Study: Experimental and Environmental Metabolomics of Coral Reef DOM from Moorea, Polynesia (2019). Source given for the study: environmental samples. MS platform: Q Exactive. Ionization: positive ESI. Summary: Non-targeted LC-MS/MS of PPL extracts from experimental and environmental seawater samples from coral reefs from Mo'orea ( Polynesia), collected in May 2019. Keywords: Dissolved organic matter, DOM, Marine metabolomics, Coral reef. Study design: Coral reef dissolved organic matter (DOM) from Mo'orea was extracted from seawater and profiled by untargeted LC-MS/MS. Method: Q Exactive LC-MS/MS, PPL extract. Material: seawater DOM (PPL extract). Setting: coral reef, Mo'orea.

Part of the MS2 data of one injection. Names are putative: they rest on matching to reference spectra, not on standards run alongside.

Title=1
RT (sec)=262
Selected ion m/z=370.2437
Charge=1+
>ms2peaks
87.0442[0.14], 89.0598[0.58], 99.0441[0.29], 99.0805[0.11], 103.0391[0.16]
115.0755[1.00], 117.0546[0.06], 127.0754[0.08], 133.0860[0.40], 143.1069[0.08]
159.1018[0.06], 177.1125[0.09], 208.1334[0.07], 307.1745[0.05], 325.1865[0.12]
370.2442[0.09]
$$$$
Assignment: Likely formula C16H32O8 ([M+NH4]+, ion C16H36NO8+).
Peak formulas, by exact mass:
87.0442: C4H7O2+
89.0598: C4H9O2+
99.0441: C5H7O2+
99.0805: C6H11O+
103.0391: C4H7O3+
115.0755: C6H11O2+
117.0546: C5H9O3+
127.0754: C7H11O2+
133.0860: C6H13O3+
143.1069: C8H15O2+
159.1018: C8H15O3+
177.1125: C8H17O4+ (loss of C8H19NO4)
307.1745: C14H27O7+ (loss of C2H9NO)
325.1865: C14H29O8+ (loss of C2H7N)
370.2442: C16H36NO8+ (precursor)

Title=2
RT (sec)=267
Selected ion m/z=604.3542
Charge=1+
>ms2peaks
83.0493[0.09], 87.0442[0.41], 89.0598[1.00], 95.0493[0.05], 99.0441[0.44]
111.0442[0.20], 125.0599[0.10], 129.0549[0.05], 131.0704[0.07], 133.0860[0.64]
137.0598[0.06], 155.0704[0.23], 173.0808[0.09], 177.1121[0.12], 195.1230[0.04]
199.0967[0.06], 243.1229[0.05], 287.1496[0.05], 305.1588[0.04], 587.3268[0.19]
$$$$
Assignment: Likely formula C26H50O14 ([M+NH4]+, ion C26H54NO14+).
Peak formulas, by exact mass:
83.0493: C5H7O+
87.0442: C4H7O2+
89.0598: C4H9O2+
95.0493: C6H7O+
99.0441: C5H7O2+
111.0442: C6H7O2+
125.0599: C7H9O2+
129.0549: C6H9O3+
131.0704: C6H11O3+
133.0860: C6H13O3+
137.0598: C8H9O2+
155.0704: C8H11O3+
173.0808: C8H13O4+
177.1121: C8H17O4+
195.1230: C8H19O5+
199.0967: C10H15O4+
243.1229: C12H19O5+
287.1496: C14H23O6+
305.1588: C14H25O7+
587.3268: C26H51O14+ (loss of NH3)

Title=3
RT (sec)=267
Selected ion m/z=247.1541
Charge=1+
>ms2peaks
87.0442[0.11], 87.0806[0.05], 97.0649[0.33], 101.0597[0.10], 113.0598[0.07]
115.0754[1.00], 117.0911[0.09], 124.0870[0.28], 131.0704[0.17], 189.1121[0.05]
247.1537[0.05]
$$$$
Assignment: Composition C12H23O5+; not identified further.
Peak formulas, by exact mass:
87.0442: C4H7O2+ (loss of C8H16O3)
87.0806: C5H11O+ (loss of C7H12O4)
97.0649: C6H9O+ (loss of C6H14O4)
101.0597: C5H9O2+ (loss of C7H14O3)
113.0598: C6H9O2+ (loss of C6H14O3)
115.0754: C6H11O2+ (loss of C6H12O3)
117.0911: C6H13O2+ (loss of C6H10O3)
131.0704: C6H11O3+ (loss of C6H12O2)
189.1121: C9H17O4+ (loss of C3H6O)
247.1537: C12H23O5+ (precursor)

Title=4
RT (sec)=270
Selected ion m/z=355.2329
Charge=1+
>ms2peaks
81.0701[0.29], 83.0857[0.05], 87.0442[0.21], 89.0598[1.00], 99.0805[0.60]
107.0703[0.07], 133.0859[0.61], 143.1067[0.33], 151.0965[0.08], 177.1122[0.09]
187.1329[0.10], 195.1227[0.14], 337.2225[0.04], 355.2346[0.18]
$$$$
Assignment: Likely formula C16H34O8 ([M+H]+, ion C16H35O8+).
Peak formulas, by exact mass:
81.0701: C6H9+
83.0857: C6H11+
87.0442: C4H7O2+
89.0598: C4H9O2+
99.0805: C6H11O+
107.0703: C4H11O3+
133.0859: C6H13O3+
143.1067: C8H15O2+
151.0965: C6H15O4+
177.1122: C8H17O4+ (loss of C8H18O4)
187.1329: C10H19O3+ (loss of C6H16O5)
195.1227: C8H19O5+ (loss of C8H16O3)
337.2225: C16H33O7+ (loss of H2O)
355.2346: C16H35O8+ (precursor)
Chance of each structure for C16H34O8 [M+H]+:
0.15 CCC(CO)(COCCOCCO)COCCOCCOCCO (in silico)
0.85 something else

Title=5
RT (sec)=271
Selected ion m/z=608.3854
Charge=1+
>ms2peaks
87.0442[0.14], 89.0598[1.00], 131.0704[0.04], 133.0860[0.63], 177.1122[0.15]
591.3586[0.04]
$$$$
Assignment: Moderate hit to HO-PEG13-OH, O(CCOCCO)CCOCCOCCOCCOCCOCCOCCOCCOCCOCCOCCO; C26H54O14 as [M+NH4]+. The formula is firmer than the structure.
Peak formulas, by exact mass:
87.0442: C4H7O2+
89.0598: C4H9O2+
133.0860: C6H13O3+
177.1122: C8H17O4+
